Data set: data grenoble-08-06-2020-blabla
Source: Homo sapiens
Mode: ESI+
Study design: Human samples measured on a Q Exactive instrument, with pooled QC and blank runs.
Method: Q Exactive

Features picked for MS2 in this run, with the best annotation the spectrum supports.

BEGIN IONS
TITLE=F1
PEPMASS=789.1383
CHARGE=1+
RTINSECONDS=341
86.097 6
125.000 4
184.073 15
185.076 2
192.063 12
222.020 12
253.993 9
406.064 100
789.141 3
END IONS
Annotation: The ion is C32H30F4N6NaO8S2+. Class: Benzimidazoles. Confidence 0.95.
Fragment ions: m/z 86.097 C5H12N+; m/z 789.141 C32H30F4N6NaO8S2+ precursor

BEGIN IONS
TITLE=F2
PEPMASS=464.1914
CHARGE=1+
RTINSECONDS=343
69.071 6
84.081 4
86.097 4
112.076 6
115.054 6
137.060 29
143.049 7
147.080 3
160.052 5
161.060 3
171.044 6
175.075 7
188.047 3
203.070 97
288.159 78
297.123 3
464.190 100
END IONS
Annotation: The ion is C23H30NO9+. Class: Organooxygen compounds. Confidence 1.00.
Fragment ions: m/z 69.071 C5H9+; m/z 84.081 C5H10N+; m/z 86.097 C5H12N+; m/z 112.076 C6H10NO+; m/z 115.054 C9H7+; m/z 137.060 C8H9O2+; m/z 143.049 C10H7O+; m/z 171.044 C11H7O2+; m/z 175.075 C11H11O2+; m/z 203.070 C12H11O3+; m/z 464.190 C23H30NO9+ precursor

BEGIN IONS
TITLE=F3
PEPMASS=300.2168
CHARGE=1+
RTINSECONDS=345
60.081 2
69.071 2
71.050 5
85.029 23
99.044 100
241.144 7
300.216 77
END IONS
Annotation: The ion is C16H30NO4+. Class: Fatty Acyls. Confidence 1.00.
Chance of each structure for C16H30NO4 [M]+: [4-carboxy-3-[(E)-oct-2-enoyl]oxybutyl]-trimethylazanium, CCCCCC=CC(=O)OC(CC[N+](C)(C)C)CC(=O)O: 0.24; other: 0.76
Fragment ions: m/z 71.050 C4H7O+; m/z 85.029 C4H5O2+; m/z 99.044 C5H7O2+; m/z 241.144 C13H21O4+; m/z 300.216 C16H30NO4+ precursor

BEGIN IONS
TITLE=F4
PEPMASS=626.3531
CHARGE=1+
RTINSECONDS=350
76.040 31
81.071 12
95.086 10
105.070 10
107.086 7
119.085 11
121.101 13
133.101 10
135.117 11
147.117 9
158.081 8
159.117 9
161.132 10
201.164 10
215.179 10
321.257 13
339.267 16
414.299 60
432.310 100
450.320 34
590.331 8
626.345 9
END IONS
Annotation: C32H52NO11+; most likely C32H51NO11 as [M+H]+. No structure assigned. Class: Steroids and steroid derivatives. Confidence 0.92.
Chance of each structure for C32H51NO11 [M+H]+: Glycochenodeoxycholic acid 3-glucuronide, CC(CCC(=O)NCC(=O)O)C1CCC2C3C(O)CC4CC(OC5OC(C(=O)O)C(O)C(O)C5O)CCC4(C)C3CCC12C: 0.17; CC(CCC(=O)NCC(=O)O)C1CCC2C3CCC4CC(OC5OC(C(=O)O)C(O)C(O)C5O)CCC4(C)C3CC(O)C12C (in silico): 0.12; other: 0.71
Fragment ions: m/z 76.040 C2H6NO2+; m/z 81.071 C6H9+; m/z 95.086 C7H11+; m/z 105.070 C8H9+; m/z 107.086 C8H11+; m/z 119.085 C9H11+; m/z 121.101 C9H13+; m/z 133.101 C10H13+; m/z 135.117 C10H15+; m/z 147.117 C11H15+; m/z 158.081 C7H12NO3+; m/z 159.117 C12H15+; m/z 161.132 C12H17+; m/z 201.164 C15H21+; m/z 215.179 C16H23+

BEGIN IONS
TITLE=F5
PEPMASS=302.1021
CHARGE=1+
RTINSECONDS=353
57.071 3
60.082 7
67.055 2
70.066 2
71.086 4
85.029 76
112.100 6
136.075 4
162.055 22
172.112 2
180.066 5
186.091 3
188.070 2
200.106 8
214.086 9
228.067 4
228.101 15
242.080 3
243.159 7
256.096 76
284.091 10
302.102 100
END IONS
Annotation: The ion is C16H16NO5+. Confidence 0.99.
Fragment ions: m/z 85.029 C4H5O2+; m/z 136.075 C8H10NO+; m/z 162.055 C9H8NO2+; m/z 180.066 C9H10NO3+; m/z 214.086 C13H12NO2+; m/z 228.067 C13H10NO3+; m/z 302.102 C16H16NO5+ precursor

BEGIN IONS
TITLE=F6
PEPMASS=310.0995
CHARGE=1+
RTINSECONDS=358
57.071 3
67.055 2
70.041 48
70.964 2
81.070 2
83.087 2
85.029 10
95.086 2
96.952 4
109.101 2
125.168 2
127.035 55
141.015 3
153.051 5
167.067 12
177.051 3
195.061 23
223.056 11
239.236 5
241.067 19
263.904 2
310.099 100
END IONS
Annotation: C14H14F2N3O3+; most likely C14H13F2N3O3 as [M+H]+. No structure assigned. Class: Benzene and substituted derivatives. Confidence 0.91.
Chance of each structure for C14H13F2N3O3 [M+H]+: O=C(O)C1COC(Cn2cncn2)(c2ccc(F)cc2F)C1 (in silico): 0.19; O=C(O)C1(C(O)(Cn2cncn2)c2ccc(F)cc2F)CC1: 0.05; other: 0.76
Fragment ions: m/z 57.071 C4H9+; m/z 85.029 C4H5O2+; m/z 127.035 C7H5F2+; m/z 153.051 C9H7F2+; m/z 167.067 C10H9F2+; m/z 177.051 C11H7F2+; m/z 195.061 C11H9F2O+; m/z 223.056 C12H9F2O2+; m/z 241.067 C12H11F2O3+; m/z 310.099 C14H14F2N3O3+ precursor

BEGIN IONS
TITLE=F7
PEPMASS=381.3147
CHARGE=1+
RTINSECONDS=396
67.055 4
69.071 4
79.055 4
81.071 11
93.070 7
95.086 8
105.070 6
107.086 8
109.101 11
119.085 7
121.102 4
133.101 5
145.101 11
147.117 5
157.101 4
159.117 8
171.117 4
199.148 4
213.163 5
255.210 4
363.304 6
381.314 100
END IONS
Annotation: The ion is C27H41O+. Class: Steroids and steroid derivatives. May be an in-source fragment. Confidence 1.00.
Fragment ions: m/z 67.055 C5H7+; m/z 69.071 C5H9+; m/z 79.055 C6H7+; m/z 81.071 C6H9+; m/z 93.070 C7H9+; m/z 95.086 C7H11+; m/z 105.070 C8H9+; m/z 107.086 C8H11+; m/z 109.101 C8H13+; m/z 119.085 C9H11+; m/z 121.102 C9H13+; m/z 133.101 C10H13+; m/z 145.101 C11H13+; m/z 147.117 C11H15+; m/z 159.117 C12H15+; m/z 171.117 C13H15+; m/z 199.148 C15H19+; m/z 213.163 C16H21+; m/z 381.314 C27H41O+ precursor

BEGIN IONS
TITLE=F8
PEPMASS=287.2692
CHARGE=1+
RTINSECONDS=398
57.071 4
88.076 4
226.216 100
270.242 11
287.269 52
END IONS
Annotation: C16H35N2O2+; most likely C16H34N2O2 as [M+H]+. No structure assigned. Confidence 0.99.
Chance of each structure for C16H34N2O2 [M+H]+: N-[2-(2-hydroxyethylamino)ethyl]dodecanamide, CCCCCCCCCCCC(=O)NCCNCCO: 0.46; other: 0.54
Fragment ions: m/z 226.216 C14H28NO+; m/z 287.269 C16H35N2O2+ precursor

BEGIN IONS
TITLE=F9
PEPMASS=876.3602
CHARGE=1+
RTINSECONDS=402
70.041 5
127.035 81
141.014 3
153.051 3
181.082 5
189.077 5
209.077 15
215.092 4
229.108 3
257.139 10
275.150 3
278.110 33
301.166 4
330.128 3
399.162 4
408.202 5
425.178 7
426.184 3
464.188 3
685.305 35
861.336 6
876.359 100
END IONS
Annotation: Level 3: related to the [M]+ ion of Posaconazole, CCC(C(C)O)n1ncn(-c2ccc(N3CCN(c4ccc(OCC5COC(Cn6cncn6)(c6ccc(F)cc6F)C5)cc4)CC3)cc2)c1=O, with +C6H8O6 (+176.0321 Da). Ion formula C43H50F2N8O10+. The link is tentative.
Fragment ions: m/z 257.139 C13H21O5+; m/z 275.150 C13H23O6+; m/z 876.359 C43H50F2N8O10+ precursor

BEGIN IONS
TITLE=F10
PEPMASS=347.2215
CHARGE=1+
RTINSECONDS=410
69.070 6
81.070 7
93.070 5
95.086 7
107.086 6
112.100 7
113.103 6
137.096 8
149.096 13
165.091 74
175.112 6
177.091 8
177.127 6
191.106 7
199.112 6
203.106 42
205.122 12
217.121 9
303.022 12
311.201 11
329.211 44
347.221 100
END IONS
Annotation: C21H31O4+; most likely C21H30O4 as [M+H]+. No structure assigned. Confidence 0.94.
Chance of each structure for C21H30O4 [M+H]+: Cc1c(C)c2c(c(C)c1O)C=CC(C)(CCCC(C)CCC(=O)O)O2 (in silico): 0.13; other: 0.87
Fragment ions: m/z 69.070 C5H9+; m/z 81.070 C6H9+; m/z 93.070 C7H9+; m/z 95.086 C7H11+; m/z 107.086 C8H11+; m/z 137.096 C9H13O+; m/z 149.096 C10H13O+; m/z 165.091 C10H13O2+; m/z 175.112 C12H15O+; m/z 177.091 C11H13O2+; m/z 177.127 C12H17O+; m/z 199.112 C14H15O+; m/z 203.106 C13H15O2+; m/z 311.201 C21H27O2+; m/z 347.221 C21H31O4+ precursor

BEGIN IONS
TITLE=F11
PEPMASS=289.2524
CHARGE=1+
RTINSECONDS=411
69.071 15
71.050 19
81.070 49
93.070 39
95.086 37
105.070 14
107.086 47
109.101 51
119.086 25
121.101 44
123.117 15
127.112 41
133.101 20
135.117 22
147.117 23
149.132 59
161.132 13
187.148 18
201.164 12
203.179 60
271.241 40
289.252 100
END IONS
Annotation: The ion is C20H33O+. Confidence 1.00.
Fragment ions: m/z 69.071 C5H9+; m/z 71.050 C4H7O+; m/z 81.070 C6H9+; m/z 93.070 C7H9+; m/z 95.086 C7H11+; m/z 105.070 C8H9+; m/z 107.086 C8H11+; m/z 109.101 C8H13+; m/z 119.086 C9H11+; m/z 121.101 C9H13+; m/z 123.117 C9H15+; m/z 127.112 C8H15O+; m/z 133.101 C10H13+; m/z 135.117 C10H15+; m/z 147.117 C11H15+; m/z 149.132 C11H17+; m/z 161.132 C12H17+; m/z 187.148 C14H19+; m/z 201.164 C15H21+; m/z 203.179 C15H23+; m/z 289.252 C20H33O+ precursor

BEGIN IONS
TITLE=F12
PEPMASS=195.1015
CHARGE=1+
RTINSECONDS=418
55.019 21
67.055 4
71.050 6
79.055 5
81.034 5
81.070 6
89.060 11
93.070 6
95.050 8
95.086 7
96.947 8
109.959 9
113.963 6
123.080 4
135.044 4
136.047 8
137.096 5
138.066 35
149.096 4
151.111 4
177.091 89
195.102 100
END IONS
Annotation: The ion is C11H15O3+. Confidence 0.99.
Fragment ions: m/z 55.019 C3H3O+; m/z 67.055 C5H7+; m/z 71.050 C4H7O+; m/z 79.055 C6H7+; m/z 81.034 C5H5O+; m/z 81.070 C6H9+; m/z 93.070 C7H9+; m/z 95.050 C6H7O+; m/z 95.086 C7H11+; m/z 123.080 C8H11O+; m/z 135.044 C8H7O2+; m/z 137.096 C9H13O+; m/z 149.096 C10H13O+; m/z 151.111 C10H15O+; m/z 177.091 C11H13O2+; m/z 195.102 C11H15O3+ precursor

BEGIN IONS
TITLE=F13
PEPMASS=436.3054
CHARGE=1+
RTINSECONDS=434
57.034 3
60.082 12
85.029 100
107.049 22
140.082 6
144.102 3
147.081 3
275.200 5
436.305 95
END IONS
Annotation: acylcarnitine; CAR 18:4;O; C25H41NO5; [M+H]+.
Fragment ions: m/z 60.082 C3H10N+; m/z 85.029 C4H5O2+; m/z 107.049 C7H7O+; m/z 436.305 C25H42NO5+ precursor

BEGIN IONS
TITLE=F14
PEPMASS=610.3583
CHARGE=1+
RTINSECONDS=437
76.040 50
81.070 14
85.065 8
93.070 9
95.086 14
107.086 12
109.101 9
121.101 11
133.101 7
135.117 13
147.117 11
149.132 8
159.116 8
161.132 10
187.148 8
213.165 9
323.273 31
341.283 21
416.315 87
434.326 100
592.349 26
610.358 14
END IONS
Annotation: The ion is C32H52NO10+. Class: Steroids and steroid derivatives. Confidence 0.99.
Fragment ions: m/z 76.040 C2H6NO2+; m/z 81.070 C6H9+; m/z 85.065 C5H9O+; m/z 93.070 C7H9+; m/z 95.086 C7H11+; m/z 107.086 C8H11+; m/z 109.101 C8H13+; m/z 121.101 C9H13+; m/z 133.101 C10H13+; m/z 135.117 C10H15+; m/z 147.117 C11H15+; m/z 149.132 C11H17+; m/z 187.148 C14H19+; m/z 213.165 C16H21+; m/z 592.349 C32H50NO9+; m/z 610.358 C32H52NO10+ precursor

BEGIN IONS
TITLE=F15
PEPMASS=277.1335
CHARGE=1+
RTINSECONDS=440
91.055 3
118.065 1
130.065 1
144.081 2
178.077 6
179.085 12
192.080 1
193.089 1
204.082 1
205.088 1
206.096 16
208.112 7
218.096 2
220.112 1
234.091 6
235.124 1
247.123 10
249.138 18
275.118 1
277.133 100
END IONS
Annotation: The ion is C18H17N2O+. Confidence 0.99.
Fragment ions: m/z 91.055 C7H7+; m/z 118.065 C8H8N+; m/z 130.065 C9H8N+; m/z 144.081 C10H10N+; m/z 178.077 C14H10+•; m/z 179.085 C14H11+; m/z 206.096 C15H12N+; m/z 234.091 C16H12NO+; m/z 249.138 C17H17N2+; m/z 277.133 C18H17N2O+ precursor

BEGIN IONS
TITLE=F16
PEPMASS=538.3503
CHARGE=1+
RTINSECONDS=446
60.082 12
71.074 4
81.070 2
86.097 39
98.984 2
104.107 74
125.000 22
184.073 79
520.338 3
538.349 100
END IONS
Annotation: Lipid LPC 18:1;O (C26H52NO8P, [M+H]+); chains and positions are not fixed. Confidence 0.90.
Fragment ions: m/z 60.082 C3H10N+; m/z 86.097 C5H12N+; m/z 104.107 C5H14NO+; m/z 125.000 C2H6O4P+; m/z 184.073 C5H15NO4P+; m/z 538.349 C26H53NO8P+ precursor

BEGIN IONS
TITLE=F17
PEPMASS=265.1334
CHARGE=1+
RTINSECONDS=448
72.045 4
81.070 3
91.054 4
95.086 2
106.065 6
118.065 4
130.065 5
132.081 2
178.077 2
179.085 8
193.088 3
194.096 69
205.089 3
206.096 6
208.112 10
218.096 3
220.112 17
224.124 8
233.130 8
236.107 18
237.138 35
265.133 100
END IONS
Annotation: C17H17N2O+; most likely C17H16N2O as [M+H]+. No structure assigned. Confidence 0.91.
Chance of each structure for C17H16N2O [M+H]+: O=C1CNCC2c3ccccc3Cc3ccccc3N12 (in silico): 0.13; O=C1NCCN2c3ccccc3Cc3ccccc3C12 (in silico): 0.08; O=C1CN2CCc3ccccc3C2c2ccccc2N1: 0.03; other: 0.76
Fragment ions: m/z 72.045 C3H6NO+; m/z 91.054 C7H7+; m/z 106.065 C7H8N+; m/z 118.065 C8H8N+; m/z 130.065 C9H8N+; m/z 179.085 C14H11+; m/z 194.096 C14H12N+; m/z 206.096 C15H12N+; m/z 208.112 C15H14N+; m/z 236.107 C16H14NO+; m/z 265.133 C17H17N2O+ precursor

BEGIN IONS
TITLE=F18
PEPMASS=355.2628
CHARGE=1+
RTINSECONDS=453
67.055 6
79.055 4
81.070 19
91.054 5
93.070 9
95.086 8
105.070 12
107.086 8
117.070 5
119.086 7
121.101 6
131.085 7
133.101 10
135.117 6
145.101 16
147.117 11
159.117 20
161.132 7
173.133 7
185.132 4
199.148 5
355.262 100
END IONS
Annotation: The ion is C24H35O2+. Class: Steroids and steroid derivatives. May be an in-source fragment. Confidence 1.00.
Fragment ions: m/z 67.055 C5H7+; m/z 79.055 C6H7+; m/z 81.070 C6H9+; m/z 91.054 C7H7+; m/z 93.070 C7H9+; m/z 95.086 C7H11+; m/z 105.070 C8H9+; m/z 107.086 C8H11+; m/z 117.070 C9H9+; m/z 119.086 C9H11+; m/z 121.101 C9H13+; m/z 131.085 C10H11+; m/z 133.101 C10H13+; m/z 135.117 C10H15+; m/z 145.101 C11H13+; m/z 147.117 C11H15+; m/z 159.117 C12H15+; m/z 161.132 C12H17+; m/z 173.133 C13H17+; m/z 199.148 C15H19+; m/z 355.262 C24H35O2+ precursor

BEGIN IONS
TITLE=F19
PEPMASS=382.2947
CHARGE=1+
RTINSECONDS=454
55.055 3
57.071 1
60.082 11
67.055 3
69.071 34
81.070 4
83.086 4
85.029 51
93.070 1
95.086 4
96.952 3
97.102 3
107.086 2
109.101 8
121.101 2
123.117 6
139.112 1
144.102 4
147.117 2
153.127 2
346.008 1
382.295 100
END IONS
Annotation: The ion is C22H40NO4+. Confidence 1.00.
Fragment ions: m/z 55.055 C4H7+; m/z 60.082 C3H10N+; m/z 67.055 C5H7+; m/z 69.071 C5H9+; m/z 81.070 C6H9+; m/z 83.086 C6H11+; m/z 85.029 C4H5O2+; m/z 95.086 C7H11+; m/z 97.102 C7H13+; m/z 107.086 C8H11+; m/z 109.101 C8H13+; m/z 123.117 C9H15+; m/z 144.102 C7H14NO2+; m/z 382.295 C22H40NO4+ precursor

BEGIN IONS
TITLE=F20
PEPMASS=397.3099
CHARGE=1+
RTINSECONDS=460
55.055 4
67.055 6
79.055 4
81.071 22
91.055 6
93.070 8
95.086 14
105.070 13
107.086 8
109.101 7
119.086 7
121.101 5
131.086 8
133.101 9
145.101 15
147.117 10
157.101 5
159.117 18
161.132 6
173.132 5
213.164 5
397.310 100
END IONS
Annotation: The ion is C27H41O2+. Class: Steroids and steroid derivatives. Confidence 1.00.
Chance of each structure: 3beta,7alpha-Dihydroxy-5-cholestenoate, CC(CCCC(C)C1CCC2C3C(O)C=C4CC(O)CCC4(C)C3CCC12C)C(=O)O as [M+H-2H2O]+: 0.22; CC(CCCC(C)C1CCC2C3C=CC4=CC(O)CCC4(C)C3CCC12C)C(=O)O as [M+H-H2O]+: 0.04; 3beta,4beta-dihydroxycholest-5-en-26-oate, CC(CCCC(C)C1CCC2C3CC=C4C(O)C(O)CCC4(C)C3CCC12C)C(=O)O as [M+H-2H2O]+: 0.04; other: 0.70
Fragment ions: m/z 55.055 C4H7+; m/z 67.055 C5H7+; m/z 79.055 C6H7+; m/z 81.071 C6H9+; m/z 91.055 C7H7+; m/z 93.070 C7H9+; m/z 95.086 C7H11+; m/z 105.070 C8H9+; m/z 107.086 C8H11+; m/z 109.101 C8H13+; m/z 119.086 C9H11+; m/z 121.101 C9H13+; m/z 131.086 C10H11+; m/z 133.101 C10H13+; m/z 145.101 C11H13+; m/z 147.117 C11H15+; m/z 157.101 C12H13+; m/z 159.117 C12H15+; m/z 161.132 C12H17+; m/z 173.132 C13H17+; m/z 213.164 C16H21+; m/z 397.310 C27H41O2+ precursor
